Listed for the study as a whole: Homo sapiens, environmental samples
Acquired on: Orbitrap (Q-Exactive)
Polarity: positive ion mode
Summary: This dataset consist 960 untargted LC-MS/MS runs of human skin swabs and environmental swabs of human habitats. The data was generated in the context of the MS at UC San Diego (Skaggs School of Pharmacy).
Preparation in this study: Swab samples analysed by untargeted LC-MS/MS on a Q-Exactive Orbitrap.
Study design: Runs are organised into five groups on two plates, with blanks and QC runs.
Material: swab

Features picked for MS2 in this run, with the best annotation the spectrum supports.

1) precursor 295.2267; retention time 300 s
strong (>30%): 277.2156 [C18H29O2+ (loss of H2O)] 95.0860 [C7H11+] 81.0705 [C6H9+] 115.0868 93.0704 [C7H9+] 109.1014 [C8H13+] 107.0858 [C8H11+] 121.1014 [C9H13+] 133.1011 [C10H13+] 295.2256 [C18H31O3+ precursor]
Call: Composition C18H31O3+; not identified further.

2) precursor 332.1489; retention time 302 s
strong (>30%): 149.0596 [C9H9O2+ (*CCOC(=O)c1ccccc1)]
medium (5-30%): 150.0629 105.0338 [C7H5O+ benzoyl]
Call: C18H18O5, seen as [M+NH4]+; assigned to Diethylene glycol dibenzoate, O=C(OCCOCCOC(=O)c1ccccc1)c1ccccc1.
Ranked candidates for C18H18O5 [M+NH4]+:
  Diethylene glycol dibenzoate, O=C(OCCOCCOC(=O)c1ccccc1)c1ccccc1 (0.97)
  not listed (0.03)

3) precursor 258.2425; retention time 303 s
strong (>30%): 76.0763 [C3H10NO+]
medium (5-30%): 240.2319 [C15H30NO+ (loss of H2O)] 258.2425 [C15H32NO2+ precursor] 95.0859 [C7H11+]
weak (<5%): 241.2154 [C15H29O2+ (loss of NH3)] 241.2360 77.0796 109.1015 [C8H13+] 85.1017 [C6H13+] 183.1745 [C12H23O+ (loss of C3H9NO)]
Call: [M+H]+ of Lauric isopropanolamide (C15H31NO2); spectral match. CCCCCCCCCCCC(=O)NCC(C)O Chain isomers are possible.

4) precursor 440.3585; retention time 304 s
strong (>30%): 173.1536 [C10H21O2+] 115.1121 [C7H15O+] 117.0913 [C6H13O2+]
medium (5-30%): 89.0602 [C4H9O2+] 423.3311 [C22H47O7+ (loss of NH3)] 93.0704 [C7H9+] 133.0860 [C6H13O3+] 95.0860 [C7H11+] 174.1571 107.0858 [C8H11+]
Call: Ion C22H50NO7+, likely [M+NH4]+ of C22H46O7; structure open.
Ranked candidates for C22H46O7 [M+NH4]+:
  CCCCOCC(C)OCC(C)OCC(C)OCC(C)OCC(C)OCC(C)O (0.24)
  CCCCOC(C)COC(C)COC(C)COC(C)COC(C)COC(C)CO (0.07)
  not listed (0.69)

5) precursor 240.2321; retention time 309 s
strong (>30%): 240.2318 [C15H30NO+ precursor] 200.2007 [C12H26NO+ (loss of C3H4)]
medium (5-30%): 95.0859 [C7H11+] 81.0704 [C6H9+] 109.1014 [C8H13+] 83.0861 [C6H11+] 107.0859 [C8H11+] 99.0808 [C6H11O+] 97.1015 [C7H13+] 201.2045
Call: Composition C15H30NO+; not identified further.

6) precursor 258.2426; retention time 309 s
strong (>30%): 76.0763 [C3H10NO+]
medium (5-30%): 258.2424 [C15H32NO2+ precursor] 240.2318 [C15H30NO+ (loss of H2O)]
weak (<5%): 95.0859 [C7H11+] 241.2152 241.2357 77.0796 85.1017 [C6H13+] 109.1014 [C8H13+] 183.1743 [C12H23O+ (loss of C3H9NO)]
Call: Level 2: Lauric isopropanolamide | C15H31NO2 | [M+H]+ | CCCCCCCCCCCC(=O)NCC(C)O Chain, branch and double-bond positions are not determined.

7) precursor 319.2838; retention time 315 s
strong (>30%): 89.0602
medium (5-30%): 151.0964 [C6H15O4+] 133.0859 85.1017 [C6H13+]
weak (<5%): 90.0635 107.0707 [C4H11O3+] 152.0996 99.1172 [C7H15+] 134.0894 97.1018 [C7H13+]
Call: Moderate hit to Triethylene Glycol Monododecyl Ether, CCCCCCCCCCCCOCCOCCOCCO; C18H38O4 as [M+H]+. The formula is firmer than the structure. Chain, branch and double-bond positions are not determined.

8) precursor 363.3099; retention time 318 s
strong (>30%): 89.0602 133.0860
medium (5-30%): 195.1226 [C8H19O5+] 85.1017 [C6H13+] 177.1121 363.3098 [C20H43O5+ precursor]
weak (<5%): 151.0964 [C6H15O4+] 90.0635 107.0706 [C4H11O3+] 134.0892
Call: Composition C20H43O5+; not identified further. Class: Organooxygen compounds.

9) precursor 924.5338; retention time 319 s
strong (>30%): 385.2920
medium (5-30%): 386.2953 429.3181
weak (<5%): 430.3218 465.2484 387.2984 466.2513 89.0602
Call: No annotation.

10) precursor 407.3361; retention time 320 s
strong (>30%): 89.0602 133.0860
medium (5-30%): 85.1017 [C6H13+] 239.1487 [C10H23O6+] 177.1121 90.0635
weak (<5%): 151.0965 [C6H15O4+] 134.0892 407.3370 [C22H47O6+ precursor] 97.1016 [C7H13+]
Call: Tentative: Laureth-5 (C22H46O6, [M+H]+), CCCCCCCCCCCCOCCOCCOCCOCCOCCO, or a close isomer. Branching and double-bond position are not determined by this spectrum.

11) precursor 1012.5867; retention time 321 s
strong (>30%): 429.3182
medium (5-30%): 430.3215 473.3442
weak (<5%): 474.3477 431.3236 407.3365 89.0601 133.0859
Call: Not annotated.

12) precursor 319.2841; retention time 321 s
strong (>30%): 89.0602 151.0964 [C6H15O4+]
medium (5-30%): 133.0859 85.1017 [C6H13+] 107.0706 [C4H11O3+] 90.0635
weak (<5%): 152.0999 97.1016 [C7H13+] 83.0862 99.1171 [C7H15+]
Call: Formula C18H38O4, ion [M+H]+. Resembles Triethylene Glycol Monododecyl Ether (C(CCCCCCC)CCCCOCCOCCOCCO) but not peak for peak; possibly an isomer. The spectrum does not place double bonds or branches.

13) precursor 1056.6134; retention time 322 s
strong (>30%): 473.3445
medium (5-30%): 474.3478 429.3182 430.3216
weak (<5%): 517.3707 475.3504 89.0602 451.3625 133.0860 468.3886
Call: Unknown.

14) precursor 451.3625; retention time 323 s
strong (>30%): 89.0602 133.0860
medium (5-30%): 85.1017 [C6H13+] 177.1120
weak (<5%): 90.0635 283.1747 97.1016 134.0893 87.0446 117.0912
Call: Composition C24H51O7+; not identified further. Class: Organooxygen compounds.

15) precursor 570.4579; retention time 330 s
strong (>30%): 89.0602 [C4H9O2+] 133.0860 [C6H13O3+]
medium (5-30%): 85.1017 [C6H13+] 177.1120 [C8H17O4+] 553.4306 [C29H61O9+ (loss of NH3)] 371.2270 [C16H35O9+] 117.0912 [C6H13O2+] 87.0445 [C4H7O2+] 554.4333 221.1381 [C10H21O5+]
Call: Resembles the [M+NH4]+ spectrum of Polidocanol (CCCCCCCCCCCCOCCOCCOCCOCCOCCOCCOCCOCCOCCO, m/z 600.4681); the precursor differs by -CH2O. That gives C29H60O9 ([M+NH4]+). The formula is firmer than the structure.

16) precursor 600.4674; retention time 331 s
strong (>30%): 89.0602 [C4H9O2+] 133.0860 [C6H13O3+]
medium (5-30%): 177.1120 [C8H17O4+] 85.1017 [C6H13+] 117.0912 [C6H13O2+] 257.2471 [C16H33O2+] 583.4417 [C30H63O10+ (loss of NH3)] 87.0446 [C4H7O2+]
weak (<5%): 301.2732 [C18H37O3+] 90.0635
Call: Ion C30H66NO10+, likely [M+NH4]+ of C30H62O10; structure open.
Ranked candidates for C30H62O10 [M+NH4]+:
  CCCCCCCCCCOCC(C)OCC(C)OCCOCCOCCOCCOCCOCCOCCO (0.51)
  Polidocanol, CCCCCCCCCCCCOCCOCCOCCOCCOCCOCCOCCOCCOCCO (0.03)
  not listed (0.46)

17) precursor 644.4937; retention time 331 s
strong (>30%): 89.0602 [C4H9O2+] 133.0860 [C6H13O3+]
medium (5-30%): 177.1121 [C8H17O4+] 85.1017 [C6H13+] 117.0912 [C6H13O2+] 257.2473 [C16H33O2+] 87.0445 [C4H7O2+] 90.0636
weak (<5%): 627.4668 [C32H67O11+ (loss of NH3)] 97.1016 [C7H13+]
Call: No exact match. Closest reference: Polidocanol, CCCCCCCCCCCCOCCOCCOCCOCCOCCOCCOCCOCCOCCO ([M+NH4]+ 600.4681), shifted by +44.0262 (+C2H4O). Ion C32H70NO11+, neutral C32H66O11. The formula is firmer than the structure.

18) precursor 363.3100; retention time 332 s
strong (>30%): 89.0602 133.0860
medium (5-30%): 195.1226 [C8H19O5+] 85.1017 [C6H13+] 177.1120 151.0964 [C6H15O4+] 363.3102 [C20H43O5+ precursor] 107.0705 [C4H11O3+]
weak (<5%): 90.0634 134.0892
Call: Composition C20H43O5+; not identified further. Class: Organooxygen compounds.

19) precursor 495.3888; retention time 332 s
strong (>30%): 89.0602 [C4H9O2+] 133.0860 [C6H13O3+]
medium (5-30%): 85.1017 [C6H13+] 177.1120 [C8H17O4+]
weak (<5%): 90.0635 451.3622 117.0912 [C6H13O2+] 87.0446 [C4H7O2+] 97.1016 [C7H13+] 134.0894
Call: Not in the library, but it fragments like Laureth-5 (CCCCCCCCCCCCOCCOCCOCCOCCOCCO) offset by +88.0524 = +C4H8O2. Ion C26H55O8+, neutral C26H54O8. The scaffold is a hypothesis.

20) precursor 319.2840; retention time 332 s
strong (>30%): 89.0602 151.0964 [C6H15O4+]
medium (5-30%): 133.0859 85.1017 [C6H13+] 89.0238 145.0858 90.0634 107.0705 [C4H11O3+]
weak (<5%): 152.0998 99.1172 [C7H15+]
Call: [M+H]+ of C18H38O4. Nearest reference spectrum Triethylene Glycol Monododecyl Ether, CCCCCCCCCCCCOCCOCCOCCO; the fit is partial, so an isomer is as likely. Chain isomers are possible.
